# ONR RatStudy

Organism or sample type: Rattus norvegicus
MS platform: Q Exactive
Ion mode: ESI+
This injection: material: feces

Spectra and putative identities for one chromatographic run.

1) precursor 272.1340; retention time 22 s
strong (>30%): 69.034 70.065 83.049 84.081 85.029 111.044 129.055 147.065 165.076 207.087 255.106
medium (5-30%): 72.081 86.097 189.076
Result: Composition C9H22NO8+; not identified further.
Peaks:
  255.106: C9H19O8+ loss of NH3
  207.087: C8H15O6+ loss of CH7NO2
  189.076: C8H13O5+ loss of CH9NO3
  165.076: C6H13O5+
  147.065: C6H11O4+
  129.055: C6H9O3+
  111.044: C6H7O2+
  85.029: C4H5O2+
  83.049: C5H7O+
  69.034: C4H5O+

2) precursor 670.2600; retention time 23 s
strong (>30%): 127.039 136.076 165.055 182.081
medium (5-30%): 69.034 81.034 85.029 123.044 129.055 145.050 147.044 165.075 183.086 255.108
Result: Composition C27H44NO18+; not identified further.
Peaks:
  255.108: C9H19O8+
  182.081: C9H12NO3+
  165.075: C6H13O5+
  165.055: C9H9O3+
  147.044: C9H7O2+
  145.050: C6H9O4+
  136.076: C8H10NO+
  129.055: C6H9O3+
  127.039: C6H7O3+
  123.044: C7H7O2+
  85.029: C4H5O2+
  81.034: C5H5O+
  69.034: C4H5O+

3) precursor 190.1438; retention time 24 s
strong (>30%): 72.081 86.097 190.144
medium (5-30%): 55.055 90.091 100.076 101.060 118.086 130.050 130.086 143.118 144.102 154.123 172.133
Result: Level 3: related to the [M+H]+ ion of 3-hydroxybutyroyl 5-aminovaleric acid, CC(O)CC(=O)NCCCCC(=O)O, with +H2 -O (-13.9793 Da). 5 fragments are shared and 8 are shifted. That gives C9H19NO3 ([M+H]+). The link is tentative.
Peaks:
  190.144: C9H20NO3+ precursor
  172.133: C9H18NO2+ loss of H2O
  154.123: C9H16NO+ loss of 2 H2O
  130.086: C6H12NO2+ loss of C3H8O
  118.086: C5H12NO2+ loss of C4H8O
  101.060: C5H9O2+ loss of C4H11NO
  100.076: C5H10NO+ loss of C4H10O2
  90.091: C4H12NO+
  86.097: C5H12N+
  72.081: C4H10N+
  55.055: C4H7+

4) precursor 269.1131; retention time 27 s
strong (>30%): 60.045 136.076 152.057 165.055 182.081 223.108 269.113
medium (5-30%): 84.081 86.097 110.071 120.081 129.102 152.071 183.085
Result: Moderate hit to Ser-Tyr, NC(CO)C(=O)NC(Cc1ccc(O)cc1)C(=O)O; C12H16N2O5 as [M+H]+. The formula is firmer than the structure. Belongs to Organic acids and derivatives > Carboxylic acids and derivatives.
Peaks:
  269.113: C12H17N2O5+ precursor
  223.108: C11H15N2O3+ loss of CH2O2
  182.081: C9H12NO3+ loss of C3H5NO2
  165.055: C9H9O3+
  136.076: C8H10NO+
  60.045: C2H6NO+

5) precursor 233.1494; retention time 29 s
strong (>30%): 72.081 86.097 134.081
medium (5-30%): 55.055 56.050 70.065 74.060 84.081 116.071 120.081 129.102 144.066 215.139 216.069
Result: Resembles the [M+H]+ spectrum of Valylproline (CC(C)C(N)C(=O)N1CCCC1C(=O)O, m/z 215.1390); the precursor differs by +H2O. 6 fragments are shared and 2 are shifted. That gives C10H21N2O4+. Treat the relationship as a lead only.
Peaks:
  215.139: C10H19N2O3+ loss of H2O
  134.081: C5H12NO3+ loss of C5H9NO
  129.102: C6H13N2O+
  116.071: C5H10NO2+
  86.097: C5H12N+
  84.081: C5H10N+
  74.060: C3H8NO+
  72.081: C4H10N+
  70.065: C4H8N+
  55.055: C4H7+

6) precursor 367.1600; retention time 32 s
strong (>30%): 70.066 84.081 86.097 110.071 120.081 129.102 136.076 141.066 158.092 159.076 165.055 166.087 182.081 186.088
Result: Likely formula C16H22N4O6 ([M+H]+, ion C16H23N4O6+).
Peaks:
  186.088: C7H12N3O3+
  182.081: C9H12NO3+
  166.087: C9H12NO2+
  165.055: C9H9O3+
  159.076: C6H11N2O3+
  158.092: C6H12N3O2+
  141.066: C6H9N2O2+
  136.076: C8H10NO+
  129.102: C6H13N2O+
  120.081: C8H10N+
  110.071: C5H8N3+
  86.097: C5H12N+
  84.081: C5H10N+
  70.066: C4H8N+

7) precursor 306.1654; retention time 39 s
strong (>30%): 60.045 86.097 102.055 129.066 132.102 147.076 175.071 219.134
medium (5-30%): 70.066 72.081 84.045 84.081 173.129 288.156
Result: Likely formula C12H23N3O6 ([M+H]+, ion C12H24N3O6+). Likely class: Polypeptides.
Peaks:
  288.156: C12H22N3O5+ loss of H2O
  219.134: C9H19N2O4+ loss of C3H5NO2
  175.071: C6H11N2O4+
  173.129: C8H17N2O2+
  147.076: C5H11N2O3+
  132.102: C6H14NO2+
  129.066: C5H9N2O2+
  102.055: C4H8NO2+
  86.097: C5H12N+
  84.081: C5H10N+
  84.045: C4H6NO+
  72.081: C4H10N+
  70.066: C4H8N+
  60.045: C2H6NO+
Candidates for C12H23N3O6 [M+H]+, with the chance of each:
  Ser-Ser-Leu, CC(C)CC(NC(=O)C(CO)NC(=O)C(N)CO)C(=O)O 0.49
  Ser-Ser-Ile, CCC(C)C(NC(=O)C(CO)NC(=O)C(N)CO)C(=O)O 0.10
  something else 0.41

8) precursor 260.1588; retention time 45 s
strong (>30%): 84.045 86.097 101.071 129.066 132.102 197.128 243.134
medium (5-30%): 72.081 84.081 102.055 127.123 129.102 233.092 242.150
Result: Level 3: related to the [M+H]+ ion of gamma-Glutamylleucine, CC(C)CC(NC(=O)CCC(N)C(=O)O)C(=O)O, with +HN -O (-0.9840 Da). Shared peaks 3, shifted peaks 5. Ion C11H22N3O4+, neutral C11H21N3O4. The formula is firmer than the structure.
Peaks:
  243.134: C11H19N2O4+ loss of NH3
  242.150: C11H20N3O3+ loss of H2O
  197.128: C10H17N2O2+ loss of CH5NO2
  132.102: C6H14NO2+
  129.066: C5H9N2O2+
  102.055: C4H8NO2+
  101.071: C4H9N2O+
  86.097: C5H12N+
  84.045: C4H6NO+

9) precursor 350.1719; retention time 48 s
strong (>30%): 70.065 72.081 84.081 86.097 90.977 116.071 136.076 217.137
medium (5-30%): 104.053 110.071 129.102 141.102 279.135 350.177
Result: Likely formula C17H23N3O5 ([M+H]+, ion C17H24N3O5+).
Peaks:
  279.135: C14H19N2O4+ loss of C3H5NO
  141.102: C7H13N2O+
  136.076: C8H10NO+
  129.102: C6H13N2O+
  116.071: C5H10NO2+
  110.071: C5H8N3+
  86.097: C5H12N+
  84.081: C5H10N+
  72.081: C4H10N+
  70.065: C4H8N+
Candidates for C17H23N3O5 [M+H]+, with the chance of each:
  Ala-Tyr-Pro, CC(N)C(=O)NC(Cc1ccc(O)cc1)C(=O)N1CCCC1C(=O)O 0.10
  Tyr-Ala-Pro, CC(NC(=O)C(N)Cc1ccc(O)cc1)C(=O)N1CCCC1C(=O)O 0.09
  something else 0.81

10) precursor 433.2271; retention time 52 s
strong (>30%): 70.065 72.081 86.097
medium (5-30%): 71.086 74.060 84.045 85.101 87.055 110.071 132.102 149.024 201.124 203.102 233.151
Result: Likely formula C18H32N4O8 ([M+H]+, ion C18H33N4O8+).
Peaks:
  233.151: C10H21N2O4+
  203.102: C8H15N2O4+
  201.124: C9H17N2O3+
  149.024: C8H5O3+
  132.102: C6H14NO2+
  110.071: C5H8N3+
  87.055: C3H7N2O+
  86.097: C5H12N+
  85.101: C6H13+
  84.045: C4H6NO+
  74.060: C3H8NO+
  72.081: C4H10N+
  71.086: C5H11+
  70.065: C4H8N+

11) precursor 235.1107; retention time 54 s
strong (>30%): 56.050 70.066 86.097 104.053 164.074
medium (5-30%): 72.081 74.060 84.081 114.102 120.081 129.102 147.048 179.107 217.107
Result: Likely formula C9H18N2O3S ([M+H]+, ion C9H19N2O3S+). Likely class: Carboxylic acids and derivatives.
Peaks:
  164.074: C6H14NO2S+ loss of C3H5NO
  147.048: C6H11O2S+ loss of C3H8N2O
  129.102: C6H13N2O+
  120.081: C8H10N+
  104.053: C4H10NS+
  86.097: C5H12N+
  84.081: C5H10N+
  74.060: C3H8NO+
  72.081: C4H10N+
  70.066: C4H8N+
  56.050: C3H6N+

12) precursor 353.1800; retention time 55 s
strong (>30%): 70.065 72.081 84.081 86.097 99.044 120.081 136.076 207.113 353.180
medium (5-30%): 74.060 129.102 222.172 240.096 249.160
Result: Likely formula C14H26N4O5 ([M+Na]+, ion C14H26N4NaO5+). This ion alone may not settle the call.
Peaks:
  353.180: C14H26N4NaO5+ precursor
  240.096: C8H15N3NaO4+
  222.172: C10H24NO4+
  207.113: C11H15N2O2+
  136.076: C8H10NO+
  129.102: C6H13N2O+
  120.081: C8H10N+
  99.044: C5H7O2+
  86.097: C5H12N+
  84.081: C5H10N+
  74.060: C3H8NO+
  72.081: C4H10N+
  70.065: C4H8N+

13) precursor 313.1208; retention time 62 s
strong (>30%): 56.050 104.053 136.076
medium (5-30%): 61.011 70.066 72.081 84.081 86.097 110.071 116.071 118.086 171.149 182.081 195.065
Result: Level 3: related to the [M+H]+ ion of H-Met-Phe-OH, CSCCC(N)C(=O)NC(Cc1ccccc1)C(=O)O, with +O (+15.9949 Da). 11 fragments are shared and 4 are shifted. That gives C14H20N2O4S ([M+H]+). The formula is firmer than the structure.
Peaks:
  182.081: C9H12NO3+
  136.076: C8H10NO+
  116.071: C5H10NO2+
  104.053: C4H10NS+
  86.097: C5H12N+
  84.081: C5H10N+
  72.081: C4H10N+
  70.066: C4H8N+
  61.011: C2H5S+
  56.050: C3H6N+

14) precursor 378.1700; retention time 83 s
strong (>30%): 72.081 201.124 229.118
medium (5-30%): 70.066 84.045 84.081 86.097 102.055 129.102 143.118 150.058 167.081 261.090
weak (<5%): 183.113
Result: Likely formula C15H27N3O6S ([M+H]+, ion C15H28N3O6S+). Likely class: Polypeptides.
Peaks:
  261.090: C10H17N2O4S+
  229.118: C10H17N2O4+
  201.124: C9H17N2O3+
  183.113: C9H15N2O2+
  167.081: C8H11N2O2+
  150.058: C5H12NO2S+
  143.118: C7H15N2O+
  129.102: C6H13N2O+
  102.055: C4H8NO2+
  86.097: C5H12N+
  84.081: C5H10N+
  84.045: C4H6NO+
  72.081: C4H10N+
  70.066: C4H8N+
Candidates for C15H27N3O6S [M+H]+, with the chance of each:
  Val-Glu-Met, CSCCC(NC(=O)C(CCC(=O)O)NC(=O)C(N)C(C)C)C(=O)O 0.50
  something else 0.50

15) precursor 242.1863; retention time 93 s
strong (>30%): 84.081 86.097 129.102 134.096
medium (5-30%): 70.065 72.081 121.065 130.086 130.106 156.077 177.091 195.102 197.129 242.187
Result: Composition C12H24N3O2+; not identified further. Likely class: Carboxylic acids and derivatives.
Peaks:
  242.187: C12H24N3O2+ precursor
  197.129: C10H17N2O2+ loss of C2H7N
  156.077: C6H10N3O2+ loss of C6H14
  134.096: C9H12N+
  130.086: C6H12NO2+
  129.102: C6H13N2O+
  121.065: C8H9O+
  86.097: C5H12N+
  84.081: C5H10N+
  72.081: C4H10N+
  70.065: C4H8N+
Candidates, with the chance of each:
  isoleucyl-lysine, CCC(C)C(N)C(=O)NC(CCCCN)C(=O)O as [M+H-H2O]+ 0.09
  3-(4-aminobutyl)-6-(2-methylpropyl)piperazine-2,5-dione, CC(C)CC1NC(=O)C(CCCCN)NC1=O as [M+H]+ 0.08
  something else 0.83

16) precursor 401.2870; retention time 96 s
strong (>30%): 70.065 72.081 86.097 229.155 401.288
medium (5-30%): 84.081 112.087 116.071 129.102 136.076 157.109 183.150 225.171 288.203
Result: Likely formula C18H36N6O4 ([M+H]+, ion C18H37N6O4+). Likely class: Polypeptides.
Peaks:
  401.288: C18H37N6O4+ precursor
  288.203: C12H26N5O3+
  229.155: C11H21N2O3+
  225.171: C11H21N4O+
  183.150: C10H19N2O+
  157.109: C6H13N4O+
  136.076: C8H10NO+
  129.102: C6H13N2O+
  116.071: C5H10NO2+
  112.087: C5H10N3+
  86.097: C5H12N+
  84.081: C5H10N+
  72.081: C4H10N+
  70.065: C4H8N+
Candidates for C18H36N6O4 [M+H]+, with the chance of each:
  Arg-Ile-Ile, CCC(C)C(NC(=O)C(NC(=O)C(N)CCCN=C(N)N)C(C)CC)C(=O)O 0.08
  Arg-Ile-Leu, CCC(C)C(NC(=O)C(N)CCCN=C(N)N)C(=O)NC(CC(C)C)C(=O)O 0.04
  Arg-Leu-Ile, CCC(C)C(NC(=O)C(CC(C)C)NC(=O)C(N)CCCN=C(N)N)C(=O)O 0.04
  something else 0.84

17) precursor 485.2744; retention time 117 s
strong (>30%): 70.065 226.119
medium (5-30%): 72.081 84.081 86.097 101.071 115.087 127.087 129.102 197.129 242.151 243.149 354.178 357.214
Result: Likely formula C21H36N6O7 ([M+H]+, ion C21H37N6O7+). Likely class: Polypeptides.
Peaks:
  357.214: C16H29N4O5+
  354.178: C15H24N5O5+
  243.149: C15H19N2O+
  226.119: C10H16N3O3+
  197.129: C10H17N2O2+
  129.102: C6H13N2O+
  127.087: C6H11N2O+
  115.087: C5H11N2O+
  101.071: C4H9N2O+
  86.097: C5H12N+
  84.081: C5H10N+
  72.081: C4H10N+
  70.065: C4H8N+

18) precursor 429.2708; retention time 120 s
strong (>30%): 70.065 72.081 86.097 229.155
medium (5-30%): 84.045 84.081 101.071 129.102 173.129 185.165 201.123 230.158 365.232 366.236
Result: Likely formula C20H36N4O6 ([M+H]+, ion C20H37N4O6+).
Peaks:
  365.232: C19H31N3O4+•
  229.155: C11H21N2O3+
  201.123: C9H17N2O3+
  185.165: C10H21N2O+
  173.129: C8H17N2O2+
  129.102: C6H13N2O+
  101.071: C4H9N2O+
  86.097: C5H12N+
  84.081: C5H10N+
  84.045: C4H6NO+
  72.081: C4H10N+
  70.065: C4H8N+
Candidates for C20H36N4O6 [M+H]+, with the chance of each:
  CCC(C)C(NC(=O)C1CCCN1C(=O)C(NC(=O)C(N)C(C)O)C(C)C)C(=O)O (in silico) 0.09
  CC(C)CC(NC(=O)C1CCCN1C(=O)C(NC(=O)C(N)C(C)O)C(C)C)C(=O)O (in silico) 0.03
  something else 0.88

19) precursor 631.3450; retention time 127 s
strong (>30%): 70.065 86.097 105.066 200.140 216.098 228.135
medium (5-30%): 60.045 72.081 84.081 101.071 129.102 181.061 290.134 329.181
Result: Likely formula C26H46N8O10 ([M+H]+, ion C26H47N8O10+).
Peaks:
  228.135: C10H18N3O3+
  200.140: C9H18N3O2+
  181.061: C8H9N2O3+
  129.102: C6H13N2O+
  105.066: C3H9N2O2+
  101.071: C4H9N2O+
  86.097: C5H12N+
  84.081: C5H10N+
  72.081: C4H10N+
  70.065: C4H8N+
  60.045: C2H6NO+

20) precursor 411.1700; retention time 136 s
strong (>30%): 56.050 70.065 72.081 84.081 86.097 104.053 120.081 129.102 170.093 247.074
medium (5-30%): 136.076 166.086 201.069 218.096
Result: Likely formula C18H26N4O5S ([M+H]+, ion C18H27N4O5S+). Likely class: Polypeptides.
Peaks:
  170.093: C7H12N3O2+
  166.086: C9H12NO2+
  136.076: C8H10NO+
  129.102: C6H13N2O+
  120.081: C8H10N+
  104.053: C4H10NS+
  86.097: C5H12N+
  84.081: C5H10N+
  72.081: C4H10N+
  70.065: C4H8N+
  56.050: C3H6N+

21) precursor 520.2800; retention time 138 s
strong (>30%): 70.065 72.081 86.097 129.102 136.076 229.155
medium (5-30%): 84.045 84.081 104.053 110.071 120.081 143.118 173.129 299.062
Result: Likely formula C25H37N5O7 ([M+H]+, ion C25H38N5O7+).
Peaks:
  299.062: C10H11N4O7+
  229.155: C11H21N2O3+
  173.129: C8H17N2O2+
  143.118: C7H15N2O+
  136.076: C8H10NO+
  129.102: C6H13N2O+
  120.081: C8H10N+
  110.071: C5H8N3+
  86.097: C5H12N+
  84.081: C5H10N+
  84.045: C4H6NO+
  72.081: C4H10N+
  70.065: C4H8N+

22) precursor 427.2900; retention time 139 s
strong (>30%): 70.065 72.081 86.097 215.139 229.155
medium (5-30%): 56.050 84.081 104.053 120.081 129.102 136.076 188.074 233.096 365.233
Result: Likely formula C21H38N4O5 ([M+H]+, ion C21H39N4O5+). Likely class: Polypeptides.
Peaks:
  233.096: C17H13O+
  229.155: C11H21N2O3+
  215.139: C10H19N2O3+
  136.076: C8H10NO+
  129.102: C6H13N2O+
  120.081: C8H10N+
  86.097: C5H12N+
  84.081: C5H10N+
  72.081: C4H10N+
  70.065: C4H8N+
  56.050: C3H6N+

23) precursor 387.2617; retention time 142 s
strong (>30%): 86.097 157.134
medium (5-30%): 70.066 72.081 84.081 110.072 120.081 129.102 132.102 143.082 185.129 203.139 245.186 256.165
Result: Likely formula C18H34N4O5 ([M+H]+, ion C18H35N4O5+).
Peaks:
  256.165: C12H22N3O3+
  245.186: C12H25N2O3+
  203.139: C9H19N2O3+
  185.129: C9H17N2O2+
  157.134: C8H17N2O+
  143.082: C6H11N2O2+
  132.102: C6H14NO2+
  129.102: C6H13N2O+
  120.081: C8H10N+
  110.072: C5H8N3+
  86.097: C5H12N+
  84.081: C5H10N+
  72.081: C4H10N+
  70.066: C4H8N+
Candidates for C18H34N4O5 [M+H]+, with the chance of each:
  CCC(C)C(N)C(=O)NC(C)C(=O)NC(C)C(=O)NC(C(=O)O)C(C)CC 0.09
  CCC(C)C(NC(=O)C(NC(=O)C(C)NC(=O)C(C)N)C(C)CC)C(=O)O 0.06
  CCC(C)C(NC(=O)C(C)NC(=O)C(C)NC(=O)C(N)CC(C)C)C(=O)O (in silico) 0.03
  something else 0.82

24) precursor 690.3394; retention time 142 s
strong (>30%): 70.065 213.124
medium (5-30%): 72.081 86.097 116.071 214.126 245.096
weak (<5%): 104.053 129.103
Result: Composition C30H52N5O11S+; not identified further.
Peaks:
  213.124: C10H17N2O3+
  129.103: C6H13N2O+
  116.071: C5H10NO2+
  104.053: C4H10NS+
  86.097: C5H12N+
  72.081: C4H10N+
  70.065: C4H8N+

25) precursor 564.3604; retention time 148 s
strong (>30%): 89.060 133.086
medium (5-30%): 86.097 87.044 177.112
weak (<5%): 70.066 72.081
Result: Composition C24H54NO13+; not identified further. Likely class: Organooxygen compounds.
Peaks:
  177.112: C8H17O4+
  133.086: C6H13O3+
  89.060: C4H9O2+
  87.044: C4H7O2+

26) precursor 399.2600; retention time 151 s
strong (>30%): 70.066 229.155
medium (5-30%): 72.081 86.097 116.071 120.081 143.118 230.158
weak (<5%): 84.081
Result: Likely formula C19H34N4O5 ([M+H]+, ion C19H35N4O5+). Likely class: Polypeptides.
Peaks:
  229.155: C11H21N2O3+
  143.118: C7H15N2O+
  120.081: C8H10N+
  116.071: C5H10NO2+
  86.097: C5H12N+
  84.081: C5H10N+
  72.081: C4H10N+
  70.066: C4H8N+
Candidates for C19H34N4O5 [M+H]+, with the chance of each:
  CCC(C)C(NC(=O)CN)C(=O)NC(C(=O)N1CCCC1C(=O)O)C(C)CC (in silico) 0.07
  CCC(C)C(NC(=O)CN)C(=O)NC(CC(C)C)C(=O)N1CCCC1C(=O)O (in silico) 0.06
  something else 0.87

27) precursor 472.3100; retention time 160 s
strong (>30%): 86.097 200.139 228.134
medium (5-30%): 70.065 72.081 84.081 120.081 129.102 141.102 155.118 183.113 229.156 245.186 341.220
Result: Likely formula C22H41N5O6 ([M+H]+, ion C22H42N5O6+).
Peaks:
  341.220: C16H29N4O4+
  245.186: C12H25N2O3+
  229.156: C11H21N2O3+
  228.134: C10H18N3O3+
  200.139: C9H18N3O2+
  183.113: C9H15N2O2+
  155.118: C8H15N2O+
  141.102: C7H13N2O+
  129.102: C6H13N2O+
  120.081: C8H10N+
  86.097: C5H12N+
  84.081: C5H10N+
  72.081: C4H10N+
  70.065: C4H8N+

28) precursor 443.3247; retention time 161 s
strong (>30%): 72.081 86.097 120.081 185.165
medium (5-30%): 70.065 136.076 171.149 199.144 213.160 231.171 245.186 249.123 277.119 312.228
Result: Likely formula C22H42N4O5 ([M+H]+, ion C22H43N4O5+). Likely class: Polypeptides.
Peaks:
  312.228: C16H30N3O3+
  245.186: C12H25N2O3+
  231.171: C11H23N2O3+
  213.160: C11H21N2O2+
  199.144: C10H19N2O2+
  185.165: C10H21N2O+
  171.149: C9H19N2O+
  136.076: C8H10NO+
  120.081: C8H10N+
  86.097: C5H12N+
  72.081: C4H10N+
  70.065: C4H8N+

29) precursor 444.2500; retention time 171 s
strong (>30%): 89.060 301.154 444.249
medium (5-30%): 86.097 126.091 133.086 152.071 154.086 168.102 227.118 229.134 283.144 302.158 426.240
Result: Composition C24H34N3O5+; not identified further.
Peaks:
  444.249: C24H34N3O5+ precursor
  426.240: C24H32N3O4+ loss of H2O
  301.154: C17H21N2O3+
  283.144: C17H19N2O2+
  229.134: C14H17N2O+
  227.118: C14H15N2O+
  168.102: C9H14NO2+
  154.086: C8H12NO2+
  152.071: C8H10NO2+
  126.091: C7H12NO+
  86.097: C5H12N+

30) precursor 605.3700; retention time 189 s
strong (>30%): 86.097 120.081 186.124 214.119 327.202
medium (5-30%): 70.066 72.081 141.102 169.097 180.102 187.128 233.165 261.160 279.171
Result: Likely formula C30H48N6O7 ([M+H]+, ion C30H49N6O7+).
Peaks:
  327.202: C15H27N4O4+
  279.171: C15H23N2O3+
  261.160: C15H21N2O2+
  233.165: C14H21N2O+
  214.119: C9H16N3O3+
  186.124: C8H16N3O2+
  180.102: C10H14NO2+
  169.097: C8H13N2O2+
  141.102: C7H13N2O+
  120.081: C8H10N+
  86.097: C5H12N+
  72.081: C4H10N+
  70.066: C4H8N+
